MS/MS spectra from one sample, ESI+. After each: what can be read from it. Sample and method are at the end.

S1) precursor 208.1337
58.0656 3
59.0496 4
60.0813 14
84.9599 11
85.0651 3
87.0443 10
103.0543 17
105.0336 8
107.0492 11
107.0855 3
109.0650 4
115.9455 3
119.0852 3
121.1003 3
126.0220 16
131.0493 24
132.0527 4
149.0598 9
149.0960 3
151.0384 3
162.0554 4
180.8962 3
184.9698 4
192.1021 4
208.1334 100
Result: Ion formula C12H18NO2+; adduct and structure open. Elutes at 40 s.
Peaks: 208.1334 precursor; 192.1021 C11H14NO2+ loss of CH4; 149.0960 C10H13O+ loss of C2H5NO; 149.0598 C9H9O2+ loss of C3H9N; 131.0493 C9H7O+ loss of C3H11NO; 119.0852 C9H11+ loss of C3H7NO2; 109.0650 C7H9O+ loss of C5H9NO; 107.0855 C8H11+; 107.0492 C7H7O+; 105.0336 C7H5O+; 103.0543 C8H7+; 87.0443 C4H7O2+; 85.0651 C5H9O+; 60.0813 C3H10N+; 59.0496 C3H7O+; 58.0656 C3H8N+

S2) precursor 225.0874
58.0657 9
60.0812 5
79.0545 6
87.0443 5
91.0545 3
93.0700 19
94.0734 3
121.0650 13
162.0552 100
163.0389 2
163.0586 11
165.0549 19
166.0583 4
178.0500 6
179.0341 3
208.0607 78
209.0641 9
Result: C10H13N2O4+; most likely C10H9NO4 as [M+NH4]+. No structure assigned. Elutes at 107 s.
Peaks: 208.0607 C10H10NO4+ loss of NH3; 178.0500 C9H8NO3+ loss of CH5NO; 165.0549 C9H9O3+ loss of CH4N2O; 162.0552 C9H8NO2+ loss of CH5NO2; 121.0650 C8H9O+; 93.0700 C7H9+; 87.0443 C4H7O2+; 79.0545 C6H7+; 58.0657 C3H8N+

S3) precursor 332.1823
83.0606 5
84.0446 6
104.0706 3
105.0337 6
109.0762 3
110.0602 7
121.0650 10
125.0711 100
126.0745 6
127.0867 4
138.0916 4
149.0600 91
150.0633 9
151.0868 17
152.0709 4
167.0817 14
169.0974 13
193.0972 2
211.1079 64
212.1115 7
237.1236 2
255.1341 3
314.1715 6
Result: Ion formula probably C14H26N3O6+. Another ion of the same compound would help confirm this. Elutes at 22 s.
Peaks: 314.1715 C14H24N3O5+ loss of H2O; 211.1079 C10H15N2O3+; 169.0974 C8H13N2O2+; 167.0817 C8H11N2O2+; 152.0709 C8H10NO2+; 151.0868 C8H11N2O+; 149.0600 C9H9O2+; 127.0867 C6H11N2O+; 125.0711 C6H9N2O+; 121.0650 C8H9O+; 110.0602 C6H8NO+; 105.0337 C7H5O+; 84.0446 C4H6NO+; 83.0606 C4H7N2+

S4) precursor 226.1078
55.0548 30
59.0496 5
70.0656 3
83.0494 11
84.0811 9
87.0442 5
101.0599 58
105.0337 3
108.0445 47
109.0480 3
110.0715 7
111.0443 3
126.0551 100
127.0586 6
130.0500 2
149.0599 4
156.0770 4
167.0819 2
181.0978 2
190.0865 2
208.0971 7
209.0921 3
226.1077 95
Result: C11H16NO4+; most likely C11H15NO4 as [M+H]+. No structure assigned. Elutes at 22 s.
Peaks: 226.1077 precursor; 208.0971 C11H14NO3+ loss of H2O; 126.0551 C6H8NO2+; 108.0445 C6H6NO+; 101.0599 C5H9O2+; 87.0442 C4H7O2+; 84.0811 C5H10N+; 83.0494 C5H7O+; 59.0496 C3H7O+; 55.0548 C4H7+
Structure candidates for C11H15NO4 [M+H]+, most likely first: 5-(3-hydroxy-2-methyl-4-oxo-1-pyridinyl)pentanoic acid, Cc1c(O)c(=O)ccn1CCCCC(=O)O 0.24; something else 0.76

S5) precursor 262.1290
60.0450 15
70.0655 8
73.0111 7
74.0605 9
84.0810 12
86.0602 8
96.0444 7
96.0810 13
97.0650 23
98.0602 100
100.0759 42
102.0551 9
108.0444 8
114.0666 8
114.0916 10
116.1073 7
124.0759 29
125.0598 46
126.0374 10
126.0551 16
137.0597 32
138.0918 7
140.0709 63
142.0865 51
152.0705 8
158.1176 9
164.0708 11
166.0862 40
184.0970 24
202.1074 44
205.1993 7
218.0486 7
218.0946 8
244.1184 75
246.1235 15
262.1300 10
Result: C11H20NO6+; most likely C11H19NO6 as [M+H]+. No structure assigned. Elutes at 30 s.
Peaks: 262.1300 precursor; 244.1184 C11H18NO5+ loss of H2O; 202.1074 C9H16NO4+ loss of C2H4O2; 184.0970 C9H14NO3+ loss of C2H6O3; 166.0862 C9H12NO2+ loss of C2H8O4; 164.0708 C9H10NO2+ loss of C2H10O4; 158.1176 C8H16NO2+; 152.0705 C8H10NO2+; 142.0865 C7H12NO2+; 140.0709 C7H10NO2+; 138.0918 C8H12NO+; 137.0597 C8H9O2+; 126.0551 C6H8NO2+; 125.0598 C7H9O2+; 124.0759 C7H10NO+; 116.1073 C6H14NO+; 114.0916 C6H12NO+; 108.0444 C6H6NO+; 102.0551 C4H8NO2+; 100.0759 C5H10NO+; 98.0602 C5H8NO+; 97.0650 C6H9O+; 96.0810 C6H10N+; 96.0444 C5H6NO+; 86.0602 C4H8NO+; 84.0810 C5H10N+; 74.0605 C3H8NO+; 70.0655 C4H8N+; 60.0450 C2H6NO+

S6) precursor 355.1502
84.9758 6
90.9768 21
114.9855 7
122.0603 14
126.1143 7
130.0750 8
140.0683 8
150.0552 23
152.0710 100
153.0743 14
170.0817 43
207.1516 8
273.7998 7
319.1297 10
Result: Ion formula C16H23N2O7+; adduct and structure open. Elutes at 49 s.
Peaks: 319.1297 C16H19N2O5+ loss of 2 H2O; 170.0817 C8H12NO3+; 152.0710 C8H10NO2+; 150.0552 C8H8NO2+; 122.0603 C7H8NO+

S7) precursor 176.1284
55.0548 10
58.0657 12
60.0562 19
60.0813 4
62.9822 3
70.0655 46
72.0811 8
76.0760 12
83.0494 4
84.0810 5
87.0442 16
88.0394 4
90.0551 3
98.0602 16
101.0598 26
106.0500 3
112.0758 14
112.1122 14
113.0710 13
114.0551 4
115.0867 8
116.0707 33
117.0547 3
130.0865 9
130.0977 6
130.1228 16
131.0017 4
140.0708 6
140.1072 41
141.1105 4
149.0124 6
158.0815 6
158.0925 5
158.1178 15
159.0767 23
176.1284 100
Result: C8H18NO3+; most likely C8H17NO3 as [M+H]+. No structure assigned. Elutes at 16 s.
Peaks: 176.1284 precursor; 158.1178 C8H16NO2+ loss of H2O; 140.1072 C8H14NO+ loss of 2 H2O; 130.1228 C7H16NO+ loss of CH2O2; 130.0865 C6H12NO2+ loss of C2H6O; 117.0547 C5H9O3+ loss of C3H9N; 116.0707 C5H10NO2+ loss of C3H8O; 114.0551 C5H8NO2+ loss of C3H10O; 112.1122 C7H14N+ loss of CH2O2 + H2O; 112.0758 C6H10NO+ loss of C2H8O2; 106.0500 C3H8NO3+ loss of C5H10; 101.0598 C5H9O2+ loss of C3H9NO; 98.0602 C5H8NO+ loss of C3H10O2; 90.0551 C3H8NO2+ loss of C5H10O; 88.0394 C3H6NO2+ loss of C5H12O; 87.0442 C4H7O2+ loss of C4H11NO; 84.0810 C5H10N+ loss of C3H8O3; 83.0494 C5H7O+ loss of C3H11NO2; 76.0760 C3H10NO+; 72.0811 C4H10N+; 70.0655 C4H8N+; 60.0813 C3H10N+; 58.0657 C3H8N+; 55.0548 C4H7+
Structure candidates for C8H17NO3 [M+H]+, most likely first: 5-(2-hydroxypropylamino)pentanoic acid, CC(O)CNCCCCC(=O)O 0.24; 5-(3-hydroxypropylamino)pentanoic acid, O=C(O)CCCCNCCCO 0.04; something else 0.72

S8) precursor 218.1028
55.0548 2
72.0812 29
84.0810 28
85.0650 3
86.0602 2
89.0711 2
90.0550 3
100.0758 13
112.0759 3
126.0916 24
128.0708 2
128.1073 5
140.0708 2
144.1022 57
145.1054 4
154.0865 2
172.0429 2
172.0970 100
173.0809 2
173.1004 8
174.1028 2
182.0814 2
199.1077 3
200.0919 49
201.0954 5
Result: C9H16NO5+; most likely C9H15NO5 as [M+H]+. No structure assigned. Likely class: Carboxylic acids and derivatives. Elutes at 26 s.
Peaks: 200.0919 C9H14NO4+ loss of H2O; 172.0970 C8H14NO3+ loss of CH2O2; 144.1022 C7H14NO2+ loss of C2H2O3; 128.1073 C7H14NO+ loss of C2H2O4; 126.0916 C7H12NO+ loss of C2H4O4; 100.0758 C5H10NO+; 84.0810 C5H10N+; 72.0812 C4H10N+
Structure candidates for C9H15NO5 [M+H]+, most likely first: 2-(3-carboxypropanoylamino)-3-methylbutanoic acid, CC(C)C(NC(=O)CCC(=O)O)C(=O)O 0.19; 2-(2-carboxypropanoylamino)-3-methylbutanoic acid, CC(C(=O)O)C(=O)NC(C(=O)O)C(C)C 0.07; something else 0.74

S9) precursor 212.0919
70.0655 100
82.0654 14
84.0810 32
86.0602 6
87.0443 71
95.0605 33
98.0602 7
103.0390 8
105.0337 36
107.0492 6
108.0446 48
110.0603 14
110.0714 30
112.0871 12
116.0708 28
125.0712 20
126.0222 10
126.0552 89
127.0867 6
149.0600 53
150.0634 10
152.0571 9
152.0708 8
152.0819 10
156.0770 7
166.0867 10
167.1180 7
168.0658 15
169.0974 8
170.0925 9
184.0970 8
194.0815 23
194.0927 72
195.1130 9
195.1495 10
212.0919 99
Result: Ion formula C10H14NO4+; adduct and structure open. Elutes at 20 s.
Peaks: 212.0919 precursor; 194.0815 C10H12NO3+ loss of H2O; 184.0970 C9H14NO3+ loss of CO; 168.0658 C8H10NO3+ loss of C2H4O; 166.0867 C9H12NO2+ loss of CH2O2; 152.0708 C8H10NO2+ loss of C2H4O2; 149.0600 C9H9O2+ loss of CH5NO2; 126.0552 C6H8NO2+ loss of C4H6O2; 116.0708 C5H10NO2+ loss of C5H4O2; 110.0603 C6H8NO+; 108.0446 C6H6NO+; 107.0492 C7H7O+; 105.0337 C7H5O+; 103.0390 C4H7O3+; 98.0602 C5H8NO+; 87.0443 C4H7O2+; 86.0602 C4H8NO+; 84.0810 C5H10N+; 82.0654 C5H8N+; 70.0655 C4H8N+

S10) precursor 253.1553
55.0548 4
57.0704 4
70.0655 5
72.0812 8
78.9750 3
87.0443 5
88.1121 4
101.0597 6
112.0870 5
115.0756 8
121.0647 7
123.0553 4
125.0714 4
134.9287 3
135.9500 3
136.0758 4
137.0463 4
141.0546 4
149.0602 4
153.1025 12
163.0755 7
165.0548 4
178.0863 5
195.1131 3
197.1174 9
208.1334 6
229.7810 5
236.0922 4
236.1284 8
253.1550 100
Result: Ion formula probably C13H21N2O3+. Elutes at 30 s.
Peaks: 253.1550 precursor; 236.1284 C13H18NO3+ loss of NH3; 208.1334 C12H18NO2+ loss of CH3NO; 197.1174 C11H17O3+ loss of C2H4N2; 195.1131 C10H15N2O2+ loss of C3H6O; 178.0863 C10H12NO2+ loss of C3H9NO; 165.0548 C9H9O3+ loss of C4H12N2; 163.0755 C10H11O2+ loss of C3H10N2O; 153.1025 C8H13N2O+; 149.0602 C9H9O2+; 141.0546 C7H9O3+; 136.0758 C8H10NO+; 125.0714 C6H9N2O+; 123.0553 C6H7N2O+; 121.0647 C8H9O+; 115.0756 C6H11O2+; 101.0597 C5H9O2+; 88.1121 C5H14N+; 87.0443 C4H7O2+; 72.0812 C4H10N+; 70.0655 C4H8N+; 57.0704 C4H9+; 55.0548 C4H7+

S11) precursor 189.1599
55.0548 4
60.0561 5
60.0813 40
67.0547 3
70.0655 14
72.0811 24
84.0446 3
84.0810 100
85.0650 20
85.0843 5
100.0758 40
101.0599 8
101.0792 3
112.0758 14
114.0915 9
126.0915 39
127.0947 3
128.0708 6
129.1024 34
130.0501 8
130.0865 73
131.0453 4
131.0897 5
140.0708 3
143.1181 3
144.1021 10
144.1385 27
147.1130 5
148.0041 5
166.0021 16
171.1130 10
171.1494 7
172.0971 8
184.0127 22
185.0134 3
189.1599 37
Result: Ion formula C9H21N2O2+; adduct and structure open. Elutes at 15 s.
Peaks: 189.1599 precursor; 171.1494 C9H19N2O+ loss of H2O; 147.1130 C6H15N2O2+ loss of C3H6; 144.1385 C8H18NO+ loss of CH3NO; 144.1021 C7H14NO2+ loss of C2H7N; 130.0865 C6H12NO2+ loss of C3H9N; 129.1024 C6H13N2O+ loss of C3H8O; 126.0915 C7H12NO+ loss of C2H9NO; 114.0915 C6H12NO+ loss of C3H9NO; 112.0758 C6H10NO+ loss of C3H11NO; 101.0599 C5H9O2+ loss of C4H12N2; 100.0758 C5H10NO+ loss of C4H11NO; 85.0650 C5H9O+; 84.0810 C5H10N+; 72.0811 C4H10N+; 70.0655 C4H8N+; 60.0813 C3H10N+

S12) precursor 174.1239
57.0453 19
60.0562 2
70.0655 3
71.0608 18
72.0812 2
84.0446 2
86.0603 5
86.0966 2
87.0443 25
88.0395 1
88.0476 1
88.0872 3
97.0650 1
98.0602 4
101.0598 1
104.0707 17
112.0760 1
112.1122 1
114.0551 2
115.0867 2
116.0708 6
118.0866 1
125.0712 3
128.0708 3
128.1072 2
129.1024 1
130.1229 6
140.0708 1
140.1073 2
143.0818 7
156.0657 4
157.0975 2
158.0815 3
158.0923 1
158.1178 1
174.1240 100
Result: C7H16N3O2+; most likely C7H15N3O2 as [M+H]+. No structure assigned. Elutes at 21 s.
Peaks: 174.1240 precursor; 158.0923 C6H12N3O2+ loss of CH4; 157.0975 C7H13N2O2+ loss of NH3; 143.0818 C6H11N2O2+ loss of CH5N; 128.0708 C6H10NO2+ loss of CH6N2; 125.0712 C6H9N2O+ loss of CH7NO; 116.0708 C5H10NO2+ loss of C2H6N2; 115.0867 C5H11N2O+ loss of C2H5NO; 114.0551 C5H8NO2+ loss of C2H8N2; 104.0707 C4H10NO2+ loss of C3H6N2; 101.0598 C5H9O2+ loss of C2H7N3; 98.0602 C5H8NO+ loss of C2H8N2O; 88.0872 C3H10N3+ loss of C4H6O2; 87.0443 C4H7O2+ loss of C3H9N3; 86.0966 C5H12N+ loss of C2H4N2O2; 86.0603 C4H8NO+ loss of C3H8N2O; 84.0446 C4H6NO+ loss of C3H10N2O; 72.0812 C4H10N+; 71.0608 C3H7N2+; 70.0655 C4H8N+; 57.0453 C2H5N2+
Structure candidates for C7H15N3O2 [M+H]+, most likely first: CN=C(NC)NCCCC(=O)O (in silico) 0.22; something else 0.78

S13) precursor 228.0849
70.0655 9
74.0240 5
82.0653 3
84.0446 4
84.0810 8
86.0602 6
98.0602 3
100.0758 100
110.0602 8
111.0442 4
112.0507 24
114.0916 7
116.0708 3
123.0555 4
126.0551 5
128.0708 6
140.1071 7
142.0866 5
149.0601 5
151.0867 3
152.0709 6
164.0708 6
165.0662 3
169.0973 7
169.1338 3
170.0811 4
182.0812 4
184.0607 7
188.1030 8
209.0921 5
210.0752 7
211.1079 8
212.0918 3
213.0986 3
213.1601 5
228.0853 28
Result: Ion formula C8H15NNaO5+; adduct and structure open. Another ion of the same compound would help confirm this. Elutes at 19 s.
Peaks: 228.0853 precursor; 152.0709 C8H10NO2+ loss of H5NaO3; 142.0866 C7H12NO2+ loss of CH3NaO3; 128.0708 C6H10NO2+; 126.0551 C6H8NO2+; 114.0916 C6H12NO+; 110.0602 C6H8NO+; 100.0758 C5H10NO+; 86.0602 C4H8NO+; 84.0810 C5H10N+; 84.0446 C4H6NO+; 74.0240 C2H4NO2+; 70.0655 C4H8N+

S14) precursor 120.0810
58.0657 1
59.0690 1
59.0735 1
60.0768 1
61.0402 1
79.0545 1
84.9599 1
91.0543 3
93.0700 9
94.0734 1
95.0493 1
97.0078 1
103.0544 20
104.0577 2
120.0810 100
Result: Ion formula C8H10N+; adduct and structure open. Elutes at 31 s.
Peaks: 120.0810 precursor; 103.0544 C8H7+ loss of NH3; 93.0700 C7H9+ loss of HCN; 91.0543 C7H7+ loss of CH3N

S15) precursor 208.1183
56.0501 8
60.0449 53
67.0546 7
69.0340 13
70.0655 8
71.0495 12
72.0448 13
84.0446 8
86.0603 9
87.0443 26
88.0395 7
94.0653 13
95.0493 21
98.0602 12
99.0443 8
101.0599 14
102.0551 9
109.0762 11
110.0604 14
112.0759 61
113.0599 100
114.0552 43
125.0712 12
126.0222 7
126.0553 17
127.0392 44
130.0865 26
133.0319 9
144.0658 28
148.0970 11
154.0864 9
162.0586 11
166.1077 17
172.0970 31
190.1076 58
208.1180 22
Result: Ion formula C8H18NO5+; adduct and structure open. Elutes at 19 s.
Peaks: 208.1180 precursor; 190.1076 C8H16NO4+ loss of H2O; 172.0970 C8H14NO3+ loss of 2 H2O; 166.1077 C6H16NO4+ loss of C2H2O; 154.0864 C8H12NO2+ loss of 3 H2O; 148.0970 C6H14NO3+ loss of C2H4O2; 144.0658 C6H10NO3+ loss of C2H8O2; 130.0865 C6H12NO2+ loss of C2H6O3; 127.0392 C6H7O3+ loss of C2H11NO2; 126.0553 C6H8NO2+ loss of C2H10O3; 114.0552 C5H8NO2+ loss of C3H10O3; 113.0599 C6H9O2+ loss of C2H9NO3; 112.0759 C6H10NO+ loss of C2H8O4; 110.0604 C6H8NO+ loss of C2H10O4; 102.0551 C4H8NO2+; 101.0599 C5H9O2+; 99.0443 C5H7O2+; 98.0602 C5H8NO+; 95.0493 C6H7O+; 94.0653 C6H8N+; 88.0395 C3H6NO2+; 87.0443 C4H7O2+; 86.0603 C4H8NO+; 84.0446 C4H6NO+; 72.0448 C3H6NO+; 71.0495 C4H7O+; 70.0655 C4H8N+; 69.0340 C4H5O+; 67.0546 C5H7+; 60.0449 C2H6NO+; 56.0501 C3H6N+

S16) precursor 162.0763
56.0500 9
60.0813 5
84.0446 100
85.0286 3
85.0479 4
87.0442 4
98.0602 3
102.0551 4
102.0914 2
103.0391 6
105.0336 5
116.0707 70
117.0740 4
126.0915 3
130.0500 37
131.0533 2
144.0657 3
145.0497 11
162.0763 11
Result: Neutral formula C6H11NO4 ([M+H]+); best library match Glutamic acid gamma methyl ester, SMILES COC(=O)CCC(N)C(=O)O. Elutes at 17 s.
Peaks: 162.0763 precursor; 145.0497 C6H9O4+ loss of NH3; 144.0657 C6H10NO3+ loss of H2O; 130.0500 C5H8NO3+ loss of CH4O; 116.0707 C5H10NO2+ loss of CH2O2; 103.0391 C4H7O3+ loss of C2H5NO; 102.0551 C4H8NO2+ (*CCC(N)C(=O)O); 98.0602 C5H8NO+ loss of CH2O2 + H2O; 85.0286 C4H5O2+ loss of C2H7NO2; 84.0446 C4H6NO+ loss of C2H6O3; 56.0500 C3H6N+

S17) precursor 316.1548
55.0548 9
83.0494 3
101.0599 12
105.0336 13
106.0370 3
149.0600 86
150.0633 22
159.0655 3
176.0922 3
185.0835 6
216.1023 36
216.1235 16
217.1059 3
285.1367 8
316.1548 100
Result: Ion formula probably C18H22NO4+. Elutes at 86 s.
Peaks: 316.1548 precursor; 216.1235 C10H18NO4+; 216.1023 C13H14NO2+; 149.0600 C9H9O2+; 105.0336 C7H5O+; 101.0599 C5H9O2+; 55.0548 C4H7+

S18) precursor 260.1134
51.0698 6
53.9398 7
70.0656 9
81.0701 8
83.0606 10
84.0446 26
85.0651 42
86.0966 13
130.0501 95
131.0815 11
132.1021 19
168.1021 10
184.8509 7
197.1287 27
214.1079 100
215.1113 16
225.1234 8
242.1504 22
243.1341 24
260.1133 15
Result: C11H18NO6+; most likely C11H17NO6 as [M+H]+. No structure assigned. Elutes at 37 s.
Peaks: 260.1133 precursor; 214.1079 C10H16NO4+ loss of CH2O2; 168.1021 C9H14NO2+ loss of C2H4O4; 132.1021 C6H14NO2+; 130.0501 C5H8NO3+; 86.0966 C5H12N+; 85.0651 C5H9O+; 84.0446 C4H6NO+; 81.0701 C6H9+; 70.0656 C4H8N+

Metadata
Organism: Mus musculus
Mass spectrometer: Q Exactive
Study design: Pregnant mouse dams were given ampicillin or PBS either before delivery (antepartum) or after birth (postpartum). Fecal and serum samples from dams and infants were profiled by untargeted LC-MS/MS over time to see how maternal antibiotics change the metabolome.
Material: feces
Method: C18 positive mode DDA Q Exactive
Study: Maternal Infant Mouse Antibiotics
